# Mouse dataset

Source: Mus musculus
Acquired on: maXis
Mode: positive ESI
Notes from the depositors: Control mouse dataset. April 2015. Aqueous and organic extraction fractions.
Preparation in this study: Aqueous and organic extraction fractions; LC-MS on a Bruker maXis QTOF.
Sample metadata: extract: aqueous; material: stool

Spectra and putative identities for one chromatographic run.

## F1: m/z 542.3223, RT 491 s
pk 542.329 32, pk 504.320 14, pk 503.294 15 (C25H46NO7P+•), pk 495.856 22, pk 483.295 14, pk 481.338 17, pk 448.847 14, pk 402.190 14, pk 369.091 14, pk 308.062 15, pk 251.096 15, pk 184.074 100 (C12H10NO+), pk 119.080 20, pk 104.108 40
ID: Fragments are those of a lysophosphatidylcholine. Mass fits LPC 20:5, C28H48NO7P, as [M+H]+.

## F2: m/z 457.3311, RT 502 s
pk 439.318 41 (C29H43O3+ (H2O lost)), pk 411.322 41 (C28H43O2+ (CH2O2 lost)), pk 233.153 40 (C15H21O2+), pk 231.137 37 (C15H19O2+), pk 199.148 25 (C15H19+), pk 193.159 40 (C13H21O+), pk 189.161 41 (C14H21+), pk 187.148 55 (C14H19+), pk 185.132 44 (C14H17+), pk 175.147 41 (C13H19+), pk 161.132 37 (C12H17+), pk 149.096 100 (C10H13O+), pk 147.116 34 (C11H15+), pk 145.101 26 (C11H13+)
ID: C29H45O4+; most likely C29H44O4 as [M+H]+. No structure assigned.
Possible structures for C29H44O4 [M+H]+ (probability): 11% 30-Norhederagenin, C=C1CCC2(C(=O)O)CCC3(C)C(=CCC4C5(C)CCC(O)C(C)(CO)C5CCC43C)C2C1; 4% CC(C)=CCCC1=C2C(CC3(C)C2CC(O)C2C4(C)CCC(O)C(C)C4CCC23C)OC1=O; 85% something else

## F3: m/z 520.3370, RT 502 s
pk 513.273 2, pk 497.324 5, pk 495.288 2, pk 485.803 3, pk 485.307 3, pk 481.320 6, pk 480.316 26, pk 479.311 100 (C24H48O7P+ (C2H3N lost)), pk 303.195 2, pk 185.077 3, pk 184.073 63 (C5H15NO4P+), pk 124.998 3, pk 104.104 2, pk 95.091 2
ID: Ion formula C26H51NO7P+; adduct and structure open.

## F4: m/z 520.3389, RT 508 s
pk 520.338 20 (C26H51NO7P+ (precursor)), pk 503.333 2, pk 502.329 5 (C26H49NO6P+ (H2O lost)), pk 481.316 2, pk 480.313 4, pk 479.311 12 (C24H48O7P+ (C2H3N lost)), pk 337.273 4, pk 258.111 2, pk 186.077 2, pk 185.075 6, pk 184.073 100 (C5H15NO4P+), pk 166.062 2, pk 124.999 6 (C2H6O4P+), pk 104.106 16 (C5H14NO+)
ID: lysophosphatidylcholine; LPC 18:2; C26H50NO7P; [M+H]+. Double-bond position and branching are not determined.

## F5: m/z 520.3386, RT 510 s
pk 520.338 19 (C26H51NO7P+ (precursor)), pk 503.338 1, pk 502.329 6 (C26H49NO6P+ (H2O lost)), pk 480.315 2, pk 479.311 5 (C24H48O7P+ (C2H3N lost)), pk 338.279 3, pk 337.273 3, pk 258.109 3, pk 186.077 2, pk 185.076 6, pk 184.073 100 (C5H15NO4P+), pk 166.063 2, pk 124.998 7 (C2H6O4P+), pk 104.106 21 (C5H14NO+)
ID: [M+H]+ of LPC 18:2, C26H50NO7P (rule-based lipid annotation). The chain is known only by its carbons and double bonds.

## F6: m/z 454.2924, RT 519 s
pk 314.276 20, pk 313.272 100 (C19H37O3+ (C2H8NO4P lost)), pk 282.277 23 (C18H36NO+ (C3H9O6P lost)), pk 199.147 14 (C15H19+), pk 189.160 28, pk 177.163 15 (C13H21+), pk 175.147 20 (C13H19+), pk 171.115 16 (C13H15+), pk 161.134 19, pk 159.116 22 (C12H15+), pk 149.131 14, pk 149.096 24 (C10H13O+), pk 133.099 19, pk 119.084 29 (C9H11+)
ID: Fragments are those of a lysophosphatidylethanolamine. Mass fits LPE 16:0, C21H44NO7P, as [M+H]+.

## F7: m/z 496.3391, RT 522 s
pk 496.338 18 (C24H51NO7P+ (precursor)), pk 479.331 2, pk 478.328 5 (C24H49NO6P+ (H2O lost)), pk 419.253 1, pk 314.273 1, pk 313.274 4, pk 258.109 4, pk 185.076 6, pk 184.073 100 (C5H15NO4P+), pk 166.064 2, pk 125.000 7 (C2H6O4P+), pk 105.109 3, pk 104.106 20 (C5H14NO+)
ID: [M+H]+ of LPC 16:0, C24H50NO7P (rule-based lipid annotation).

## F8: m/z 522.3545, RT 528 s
pk 522.357 3 (C26H53NO7P+ (precursor)), pk 520.382 3, pk 481.330 4 (C24H50O7P+ (C2H3N lost)), pk 480.318 11, pk 479.313 19 (C24H48O7P+ (C2H5N lost)), pk 354.214 5, pk 232.145 3, pk 212.108 3, pk 185.076 13, pk 184.073 100 (C5H15NO4P+), pk 135.115 3, pk 121.102 4, pk 104.105 4, pk 98.986 3
ID: Ion formula C26H53NO7P+; adduct and structure open.

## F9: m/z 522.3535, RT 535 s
pk 522.353 20 (C26H53NO7P+ (precursor)), pk 505.343 2, pk 504.341 7 (C26H51NO6P+ (H2O lost)), pk 431.190 2, pk 340.292 2, pk 339.287 4, pk 258.112 5, pk 186.077 2, pk 185.074 9, pk 184.073 100 (C5H15NO4P+), pk 166.062 2, pk 124.999 11 (C2H6O4P+), pk 105.110 3, pk 104.106 19 (C5H14NO+)
ID: LPC 18:1, C26H52NO7P, [M+H]+; lysophosphatidylcholine by its class-specific fragments.

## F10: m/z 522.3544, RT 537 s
pk 522.355 21 (C26H53NO7P+ (precursor)), pk 505.354 2, pk 504.345 5 (C26H51NO6P+ (H2O lost)), pk 445.264 2, pk 339.284 5, pk 258.113 2, pk 240.102 2, pk 185.076 9, pk 184.073 100 (C5H15NO4P+), pk 166.062 5 (C5H13NO3P+), pk 124.999 7 (C2H6O4P+), pk 105.109 3, pk 104.106 19 (C5H14NO+), pk 98.983 2
ID: Lipid: LPC 18:1 (C26H52NO7P, [M+H]+).

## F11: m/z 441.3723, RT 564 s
pk 423.362 54 (C30H47O+ (H2O lost)), pk 229.195 71 (C17H25+), pk 215.179 54 (C16H23+), pk 203.178 95 (C15H23+), pk 201.162 59 (C15H21+), pk 177.163 48 (C13H21+), pk 175.147 100 (C13H19+), pk 163.147 97 (C12H19+), pk 161.132 89 (C12H17+), pk 159.116 57 (C12H15+), pk 135.116 75 (C10H15+), pk 133.100 57 (C10H13+), pk 121.100 66 (C9H13+), pk 119.084 48
ID: [M+H]+, C30H48O2, CC1(C)C=CC2(C)CCC3(C)C(=CCC4C5(C)CCC(O)C(C)(CO)C5CCC43C)C2C1, Soyaspongenol C [level 2]

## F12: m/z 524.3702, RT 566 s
pk 524.369 20 (C26H55NO7P+ (precursor)), pk 507.352 3, pk 506.354 8, pk 482.365 16, pk 481.365 35 (C25H54O6P+ (HNCO lost)), pk 421.272 3, pk 341.304 13 (C21H41O3+ (C5H14NO4P lost)), pk 187.148 2, pk 185.076 11, pk 184.073 100 (C5H15NO4P+), pk 166.063 4, pk 124.998 12, pk 105.107 3, pk 104.106 20 (C5H14NO+)
ID: LPC 18:0, C26H54NO7P, [M+H]+; lysophosphatidylcholine by its class-specific fragments.

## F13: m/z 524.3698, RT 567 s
pk 524.370 20 (C26H55NO7P+ (precursor)), pk 507.359 2, pk 506.360 7 (C26H53NO6P+ (H2O lost)), pk 499.377 2, pk 483.367 2, pk 482.366 8, pk 481.365 21 (C25H54O6P+ (HNCO lost)), pk 341.303 10 (C21H41O3+ (C5H14NO4P lost)), pk 258.108 3, pk 185.075 7, pk 184.073 100 (C5H15NO4P+), pk 124.999 6 (C2H6O4P+), pk 105.107 2, pk 104.106 19 (C5H14NO+)
ID: LPC 18:0, C26H54NO7P, [M+H]+; lysophosphatidylcholine by its class-specific fragments.

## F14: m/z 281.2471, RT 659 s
pk 245.227 58 (C18H29+ (2 H2O lost)), pk 219.206 35, pk 193.155 41, pk 175.148 50, pk 161.132 59, pk 149.132 50 (C11H17+ (C7H16O2 lost)), pk 147.116 67 (C11H15+ (C7H18O2 lost)), pk 135.117 45 (C10H15+ (C8H18O2 lost)), pk 133.100 100 (C10H13+ (C8H20O2 lost)), pk 123.116 36 (C9H15+ (C9H18O2 lost)), pk 119.085 92 (C9H11+ (C9H22O2 lost)), pk 109.100 73 (C8H13+ (C10H20O2 lost)), pk 107.083 68, pk 95.086 43 (C7H11+ (C11H22O2 lost))
ID: Ion formula C18H33O2+; adduct and structure open.

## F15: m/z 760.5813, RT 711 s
pk 760.581 10 (C42H83NO8P+ (precursor)), pk 758.972 8, pk 638.119 8, pk 634.560 11, pk 567.370 9, pk 478.185 10, pk 444.154 8, pk 405.490 8, pk 303.202 8, pk 301.226 9, pk 230.904 9, pk 184.073 100 (C5H15NO4P+), pk 147.110 12, pk 144.063 8
ID: Level 3: PC 34:1 | C42H82NO8P | [M+H]+.

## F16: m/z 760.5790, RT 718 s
pk 760.577 24 (C42H83NO8P+ (precursor)), pk 758.556 8, pk 716.493 8, pk 629.651 9, pk 572.710 8, pk 466.696 8, pk 461.871 8, pk 451.287 10, pk 407.122 9, pk 252.916 10, pk 185.077 11, pk 184.074 100, pk 166.911 8, pk 124.999 9 (C2H6O4P+)
ID: PC 34:1, C42H82NO8P, [M+H]+; phosphatidylcholine by its class-specific fragments.

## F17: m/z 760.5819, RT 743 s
pk 760.579 14 (C42H83NO8P+ (precursor)), pk 758.579 8, pk 758.264 6, pk 742.178 5, pk 707.466 6, pk 657.815 6, pk 544.611 6, pk 528.875 6, pk 431.767 6, pk 338.246 7, pk 185.080 9 (C9H13O4+), pk 184.072 100 (C5H15NO4P+), pk 139.139 6, pk 139.045 6
ID: Level 3: PC 34:1 | C42H82NO8P | [M+H]+.

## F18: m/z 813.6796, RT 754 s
pk 722.986 9, pk 653.921 8, pk 631.553 11 (C36H76N2O4P+ (C11H18O2 lost)), pk 630.552 15, pk 629.550 15, pk 627.526 11, pk 625.498 9, pk 559.702 8, pk 425.751 8, pk 321.815 8, pk 269.237 8, pk 255.206 8 (C14H27N2O2+), pk 207.999 14 (C5H7NO6P+), pk 184.073 100 (C5H15NO4P+)
ID: Lipid: SM 42:2;O2 (C47H93N2O6P, [M+H]+).

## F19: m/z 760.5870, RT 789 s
pk 758.275 10, pk 745.456 13, pk 744.978 21, pk 744.734 11, pk 717.804 12, pk 534.335 11, pk 429.351 10, pk 397.236 10, pk 389.240 12, pk 363.875 11, pk 339.296 10, pk 309.279 10 (C20H37O2+), pk 195.145 12, pk 184.072 100 (C5H15NO4P+)
ID: [M+H]+ of PC 34:1, C42H82NO8P (rule-based lipid annotation).

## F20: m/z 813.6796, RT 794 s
pk 630.556 20 (C37H77NO4P+ (C10H17NO2 lost)), pk 629.545 25, pk 627.541 22 (C38H76O4P+ (C9H18N2O2 lost)), pk 505.696 7, pk 471.964 8, pk 361.279 10, pk 341.301 13 (C21H41O3+), pk 339.284 8, pk 234.943 8, pk 208.026 9, pk 207.996 33, pk 185.080 8, pk 184.073 100, pk 184.045 9
ID: sphingomyelin; SM 42:2;O2; C47H93N2O6P; [M+H]+.
